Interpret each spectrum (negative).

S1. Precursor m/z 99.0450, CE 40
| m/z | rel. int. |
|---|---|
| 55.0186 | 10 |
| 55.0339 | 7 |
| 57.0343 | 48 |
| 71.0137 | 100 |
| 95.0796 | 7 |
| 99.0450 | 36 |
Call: Likely formula C5H8O2 ([M-H]-, ion C5H7O2-). (p = 0.95). Elutes at 484 s.
Structure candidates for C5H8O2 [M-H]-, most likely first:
penta-1,4-diene-2,4-diol, C=C(O)CC(=C)O 0.25
Cyclobutanecarboxylic acid, O=C(O)C1CCC1 0.14
Allyl acetate, C=CCOC(C)=O 0.03
not listed 0.58
Peaks:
55.0186 C3H3O- (C2H4O lost)
57.0343 C3H5O- (C2H2O lost)
71.0137 C3H3O2- (C2H4 lost)
99.0450 C5H7O2- (precursor)

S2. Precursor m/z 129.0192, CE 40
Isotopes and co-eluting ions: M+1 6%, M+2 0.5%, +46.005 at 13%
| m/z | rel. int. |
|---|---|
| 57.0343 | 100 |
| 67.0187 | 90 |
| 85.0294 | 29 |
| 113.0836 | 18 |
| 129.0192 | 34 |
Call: The ion is C5H5O4-. May be an in-source fragment. (p = 1.00). Elutes at 484 s.
Peaks:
57.0343 C3H5O- (C2O3 lost)
67.0187 C4H3O- (CH2O3 lost)
85.0294 C4H5O2- (CO2 lost)
129.0192 C5H5O4- (precursor)

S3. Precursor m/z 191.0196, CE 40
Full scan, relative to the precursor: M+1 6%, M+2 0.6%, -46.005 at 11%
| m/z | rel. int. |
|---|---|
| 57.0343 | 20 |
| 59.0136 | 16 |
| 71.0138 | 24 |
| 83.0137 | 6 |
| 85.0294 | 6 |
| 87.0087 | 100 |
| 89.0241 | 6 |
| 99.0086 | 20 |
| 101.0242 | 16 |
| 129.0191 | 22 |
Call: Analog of 2-keto-3-deoxy-d-gluconic acid (O=C(O)C(=O)CC(O)C(O)CO); mass difference +13.9793, +O -H2. So [M-H]- of C6H8O7. Suggests CH2 oxidized to a carbonyl. The formula is firmer than the structure. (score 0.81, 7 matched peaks). Elutes at 485 s.
Peaks:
57.0343 C3H5O- (C3H2O6 lost)
59.0136 C2H3O2- (C4H4O5 lost)
71.0138 C3H3O2- (C3H4O5 lost)
83.0137 C4H3O2- (C2H4O5 lost)
85.0294 C4H5O2- (C2H2O5 lost)
87.0087 C3H3O3- (C3H4O4 lost)
99.0086 C4H3O3- (C2H4O4 lost)
129.0191 C5H5O4- (CH2O3 lost)

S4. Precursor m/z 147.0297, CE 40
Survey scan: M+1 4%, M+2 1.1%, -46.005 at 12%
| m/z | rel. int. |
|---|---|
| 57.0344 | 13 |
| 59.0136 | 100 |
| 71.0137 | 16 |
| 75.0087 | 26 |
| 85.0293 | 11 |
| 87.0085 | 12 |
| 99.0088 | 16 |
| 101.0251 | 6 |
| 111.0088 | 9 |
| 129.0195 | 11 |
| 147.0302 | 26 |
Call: The ion is C5H7O5-. May be an in-source fragment. (p = 1.00). Elutes at 486 s.
Peaks:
57.0344 C3H5O- (C2H2O4 lost)
59.0136 C2H3O2- (C3H4O3 lost)
71.0137 C3H3O2- (C2H4O3 lost)
75.0087 C2H3O3- (C3H4O2 lost)
85.0293 C4H5O2- (CH2O3 lost)
87.0085 C3H3O3- (C2H4O2 lost)
99.0088 C4H3O3- (CH4O2 lost)
101.0251 C4H5O3- (CH2O2 lost)
111.0088 C5H3O3- (2 H2O lost)
129.0195 C5H5O4- (H2O lost)
147.0302 C5H7O5- (precursor)

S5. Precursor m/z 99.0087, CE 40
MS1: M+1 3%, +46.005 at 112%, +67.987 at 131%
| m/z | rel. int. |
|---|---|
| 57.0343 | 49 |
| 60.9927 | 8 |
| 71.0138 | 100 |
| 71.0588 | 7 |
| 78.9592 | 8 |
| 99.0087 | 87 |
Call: Likely formula C4H4O3 ([M-H]-, ion C4H3O3-). (p = 0.92). Elutes at 486 s.
Peaks:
60.9927 CHO3- (C3H2 lost)
71.0138 C3H3O2- (CO lost)
99.0087 C4H3O3- (precursor)

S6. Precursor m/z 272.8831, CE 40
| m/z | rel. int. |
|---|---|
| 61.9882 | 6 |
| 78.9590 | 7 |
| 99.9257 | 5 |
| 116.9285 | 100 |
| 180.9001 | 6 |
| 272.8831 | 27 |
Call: No annotation. Elutes at 486 s.

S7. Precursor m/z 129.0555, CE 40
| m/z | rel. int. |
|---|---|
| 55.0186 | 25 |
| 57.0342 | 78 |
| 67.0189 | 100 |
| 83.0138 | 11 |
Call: The ion is C6H9O3-. (p = 1.00). Elutes at 486 s.
Peaks:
55.0186 C3H3O- (C3H6O2 lost)
57.0342 C3H5O- (C3H4O2 lost)
67.0189 C4H3O- (C2H6O2 lost)
83.0138 C4H3O2- (C2H6O lost)

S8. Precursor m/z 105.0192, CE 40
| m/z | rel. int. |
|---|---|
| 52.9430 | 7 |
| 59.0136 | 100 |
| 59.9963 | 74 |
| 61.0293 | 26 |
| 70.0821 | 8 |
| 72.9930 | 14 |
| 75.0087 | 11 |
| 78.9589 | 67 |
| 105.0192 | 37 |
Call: The ion is C3H5O4-. (p = 1.00). Elutes at 488 s.
Peaks:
59.0136 C2H3O2- (CH2O2 lost)
61.0293 C2H5O2- (CO2 lost)
72.9930 C2HO3- (CH4O lost)
75.0087 C2H3O3- (CH2O lost)
105.0192 C3H5O4- (precursor)

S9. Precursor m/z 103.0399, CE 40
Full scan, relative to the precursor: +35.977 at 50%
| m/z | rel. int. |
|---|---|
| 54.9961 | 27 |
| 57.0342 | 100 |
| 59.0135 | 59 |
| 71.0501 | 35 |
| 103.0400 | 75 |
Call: The ion is C4H7O3-. (p = 1.00). Elutes at 488 s.
Peaks:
57.0342 C3H5O- (CH2O2 lost)
59.0135 C2H3O2- (C2H4O lost)
103.0400 C4H7O3- (precursor)

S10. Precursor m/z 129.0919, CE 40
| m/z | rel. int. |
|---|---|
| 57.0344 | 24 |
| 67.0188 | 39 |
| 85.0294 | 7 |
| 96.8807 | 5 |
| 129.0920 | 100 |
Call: Likely formula C7H14O2 ([M-H]-, ion C7H13O2-). (p = 0.98). Elutes at 489 s.
Peaks:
57.0344 C3H5O- (C4H8O lost)
67.0188 C4H3O- (C3H10O lost)
85.0294 C4H5O2- (C3H8 lost)
129.0920 C7H13O2- (precursor)

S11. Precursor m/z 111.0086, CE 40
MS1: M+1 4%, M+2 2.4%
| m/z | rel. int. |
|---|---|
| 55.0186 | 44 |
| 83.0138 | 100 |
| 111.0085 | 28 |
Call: The ion is C5H3O3-. (p = 1.00). Elutes at 489 s.
Peaks:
55.0186 C3H3O- (C2O2 lost)
83.0138 C4H3O2- (CO lost)
111.0085 C5H3O3- (precursor)

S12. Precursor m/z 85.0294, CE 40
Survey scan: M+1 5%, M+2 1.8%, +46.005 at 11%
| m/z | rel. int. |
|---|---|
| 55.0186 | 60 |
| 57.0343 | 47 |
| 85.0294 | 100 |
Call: Likely formula C4H6O2 ([M-H]-, ion C4H5O2-). (p = 0.99). Elutes at 490 s.
Structure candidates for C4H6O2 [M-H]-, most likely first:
Methacrylic acid, C=C(C)C(=O)O 0.33
Crotonic acid, CC=CC(=O)O 0.14
not listed 0.53
Peaks:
55.0186 C3H3O- (CH2O lost)
57.0343 C3H5O- (CO lost)
85.0294 C4H5O2- (precursor)

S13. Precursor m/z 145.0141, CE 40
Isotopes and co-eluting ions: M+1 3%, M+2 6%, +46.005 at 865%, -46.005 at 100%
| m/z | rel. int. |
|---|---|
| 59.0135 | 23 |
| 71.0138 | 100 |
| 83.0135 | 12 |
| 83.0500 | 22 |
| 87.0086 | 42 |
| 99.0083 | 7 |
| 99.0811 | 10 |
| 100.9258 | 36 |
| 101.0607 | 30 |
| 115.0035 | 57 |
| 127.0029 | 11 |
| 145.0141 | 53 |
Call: The ion is C5H5O5-. (p = 1.00). Elutes at 490 s.
Peaks:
59.0135 C2H3O2- (C3H2O3 lost)
71.0138 C3H3O2- (C2H2O3 lost)
83.0135 C4H3O2- (CH2O3 lost)
87.0086 C3H3O3- (C2H2O2 lost)
99.0083 C4H3O3- (CH2O2 lost)
115.0035 C4H3O4- (CH2O lost)
127.0029 C5H3O4- (H2O lost)
145.0141 C5H5O5- (precursor)

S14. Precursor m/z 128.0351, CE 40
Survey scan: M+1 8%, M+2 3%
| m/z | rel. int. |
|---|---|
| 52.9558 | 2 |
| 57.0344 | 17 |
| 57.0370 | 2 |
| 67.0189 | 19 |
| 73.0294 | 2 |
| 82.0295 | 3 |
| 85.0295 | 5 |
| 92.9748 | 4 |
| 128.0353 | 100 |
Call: The ion is C5H6NO3-. (p = 1.00). Elutes at 493 s.
Peaks:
57.0344 C3H5O- (C2HNO2 lost)
67.0189 C4H3O- (CH3NO2 lost)
73.0294 C3H5O2- (C2HNO lost)
82.0295 C4H4NO- (CH2O2 lost)
85.0295 C4H5O2- (HNCO lost)
128.0353 C5H6NO3- (precursor)

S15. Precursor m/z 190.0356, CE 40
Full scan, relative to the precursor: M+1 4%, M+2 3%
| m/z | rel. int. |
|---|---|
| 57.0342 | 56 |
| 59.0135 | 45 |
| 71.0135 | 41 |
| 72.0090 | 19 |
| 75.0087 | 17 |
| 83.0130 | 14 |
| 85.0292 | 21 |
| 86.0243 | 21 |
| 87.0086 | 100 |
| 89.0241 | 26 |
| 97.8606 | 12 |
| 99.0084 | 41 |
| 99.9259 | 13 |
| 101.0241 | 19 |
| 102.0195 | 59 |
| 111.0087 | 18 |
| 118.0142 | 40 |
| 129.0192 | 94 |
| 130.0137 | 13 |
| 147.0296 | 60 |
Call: The ion is C6H8NO6-. (p = 1.00). Elutes at 494 s.
Peaks:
57.0342 C3H5O- (C3H3NO5 lost)
59.0135 C2H3O2- (C4H5NO4 lost)
71.0135 C3H3O2- (C3H5NO4 lost)
72.0090 C2H2NO2- (C4H6O4 lost)
75.0087 C2H3O3- (C4H5NO3 lost)
83.0130 C4H3O2- (C2H5NO4 lost)
85.0292 C4H5O2- (C2H3NO4 lost)
86.0243 C3H4NO2- (C3H4O4 lost)
87.0086 C3H3O3- (C3H5NO3 lost)
89.0241 C3H5O3- (C3H3NO3 lost)
99.0084 C4H3O3- (C2H5NO3 lost)
101.0241 C4H5O3- (C2H3NO3 lost)
102.0195 C3H4NO3- (C3H4O3 lost)
111.0087 C5H3O3- (CH5NO3 lost)
118.0142 C3H4NO4- (C3H4O2 lost)
129.0192 C5H5O4- (CH3NO2 lost)
130.0137 C4H4NO4- (C2H4O2 lost)
147.0296 C5H7O5- (HNCO lost)

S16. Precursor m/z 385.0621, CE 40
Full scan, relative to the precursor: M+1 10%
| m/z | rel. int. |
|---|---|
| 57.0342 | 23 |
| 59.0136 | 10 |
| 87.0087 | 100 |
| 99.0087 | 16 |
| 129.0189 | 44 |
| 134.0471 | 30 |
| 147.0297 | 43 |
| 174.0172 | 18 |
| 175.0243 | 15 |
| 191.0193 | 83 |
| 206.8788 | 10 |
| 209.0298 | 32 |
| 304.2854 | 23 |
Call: Ion formula probably C12H17O14-. Another ion of the same compound would help confirm this. (p = 0.76). Elutes at 494 s.
Peaks:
57.0342 C3H5O-
59.0136 C2H3O2-
87.0087 C3H3O3-
99.0087 C4H3O3-
129.0189 C5H5O4-
147.0297 C5H7O5-
174.0172 C6H6O6-•
175.0243 C6H7O6-
191.0193 C6H7O7- (C6H10O7 lost)
209.0298 C6H9O8- (C6H8O6 lost)

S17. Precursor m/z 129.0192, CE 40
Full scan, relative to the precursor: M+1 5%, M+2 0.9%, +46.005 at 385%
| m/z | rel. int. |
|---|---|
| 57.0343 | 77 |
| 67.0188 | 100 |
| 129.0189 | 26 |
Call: The ion is C5H5O4-. May be an in-source fragment. (p = 1.00). Elutes at 495 s.
Peaks:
57.0343 C3H5O- (C2O3 lost)
67.0188 C4H3O- (CH2O3 lost)
129.0189 C5H5O4- (precursor)

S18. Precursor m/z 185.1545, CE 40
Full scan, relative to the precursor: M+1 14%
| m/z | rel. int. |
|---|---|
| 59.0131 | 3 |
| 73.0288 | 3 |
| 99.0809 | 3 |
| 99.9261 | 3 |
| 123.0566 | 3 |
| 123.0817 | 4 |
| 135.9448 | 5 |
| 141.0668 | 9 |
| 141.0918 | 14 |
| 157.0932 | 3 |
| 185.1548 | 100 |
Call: Likely formula C11H22O2 ([M-H]-, ion C11H21O2-). (p = 0.95). Elutes at 496 s.
Peaks:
59.0131 C2H3O2- (C9H18 lost)
73.0288 C3H5O2- (C8H16 lost)
99.0809 C6H11O- (C5H10O lost)
123.0817 C8H11O- (C3H10O lost)
141.0918 C8H13O2- (C3H8 lost)
185.1548 C11H21O2- (precursor)

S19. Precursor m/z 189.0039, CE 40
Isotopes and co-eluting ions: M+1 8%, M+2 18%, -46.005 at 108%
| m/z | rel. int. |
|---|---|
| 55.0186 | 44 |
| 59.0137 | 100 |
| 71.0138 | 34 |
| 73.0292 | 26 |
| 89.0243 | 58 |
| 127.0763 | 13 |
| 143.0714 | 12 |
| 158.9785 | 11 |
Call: The ion is C6H5O7-. (p = 0.99). Elutes at 496 s.
Peaks:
55.0186 C3H3O- (C3H2O6 lost)
59.0137 C2H3O2- (C4H2O5 lost)
71.0138 C3H3O2- (C3H2O5 lost)
73.0292 C3H5O2- (C3O5 lost)
89.0243 C3H5O3- (C3O4 lost)

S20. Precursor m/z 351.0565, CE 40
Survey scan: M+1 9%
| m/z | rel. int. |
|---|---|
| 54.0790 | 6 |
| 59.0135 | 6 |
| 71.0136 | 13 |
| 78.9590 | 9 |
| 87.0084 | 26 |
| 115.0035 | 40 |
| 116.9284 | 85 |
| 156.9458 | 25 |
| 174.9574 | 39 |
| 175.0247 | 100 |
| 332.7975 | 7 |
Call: The ion is C12H15O12-. (p = 0.99). Elutes at 496 s.
Peaks:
59.0135 C2H3O2-
71.0136 C3H3O2-
87.0084 C3H3O3-
115.0035 C4H3O4-
175.0247 C6H7O6- (C6H8O6 lost)

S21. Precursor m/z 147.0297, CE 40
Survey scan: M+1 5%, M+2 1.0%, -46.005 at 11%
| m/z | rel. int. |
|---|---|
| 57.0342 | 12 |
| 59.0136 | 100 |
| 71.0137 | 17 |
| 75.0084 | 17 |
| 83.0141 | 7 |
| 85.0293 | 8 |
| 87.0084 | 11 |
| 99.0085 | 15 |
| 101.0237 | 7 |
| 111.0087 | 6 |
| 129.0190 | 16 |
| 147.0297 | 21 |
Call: The ion is C5H7O5-. May be an in-source fragment. (p = 1.00). Elutes at 496 s.
Peaks:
57.0342 C3H5O- (C2H2O4 lost)
59.0136 C2H3O2- (C3H4O3 lost)
71.0137 C3H3O2- (C2H4O3 lost)
75.0084 C2H3O3- (C3H4O2 lost)
83.0141 C4H3O2- (CH2O2 + H2O lost)
85.0293 C4H5O2- (CH2O3 lost)
87.0084 C3H3O3- (C2H4O2 lost)
99.0085 C4H3O3- (CH4O2 lost)
101.0237 C4H5O3- (CH2O2 lost)
111.0087 C5H3O3- (2 H2O lost)
129.0190 C5H5O4- (H2O lost)
147.0297 C5H7O5- (precursor)

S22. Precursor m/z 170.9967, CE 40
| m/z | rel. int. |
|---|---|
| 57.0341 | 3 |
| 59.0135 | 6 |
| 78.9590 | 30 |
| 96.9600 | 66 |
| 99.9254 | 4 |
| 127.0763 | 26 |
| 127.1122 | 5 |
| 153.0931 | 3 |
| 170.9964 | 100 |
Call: The ion is C3H7O6S-. (p = 0.91). Elutes at 497 s.
Peaks:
57.0341 C3H5O- (H2O5S lost)
59.0135 C2H3O2- (CH4O4S lost)
96.9600 HO4S- (C3H6O2 lost)
170.9964 C3H7O6S- (precursor)

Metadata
Instrument: Thermo Q Exactive HF-X Orbitrap
Preparation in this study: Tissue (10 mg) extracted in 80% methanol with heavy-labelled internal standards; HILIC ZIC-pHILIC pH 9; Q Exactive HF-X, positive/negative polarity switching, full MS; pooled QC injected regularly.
Method: data-dependent MS/MS, negative mode
Run type: pooled QC
This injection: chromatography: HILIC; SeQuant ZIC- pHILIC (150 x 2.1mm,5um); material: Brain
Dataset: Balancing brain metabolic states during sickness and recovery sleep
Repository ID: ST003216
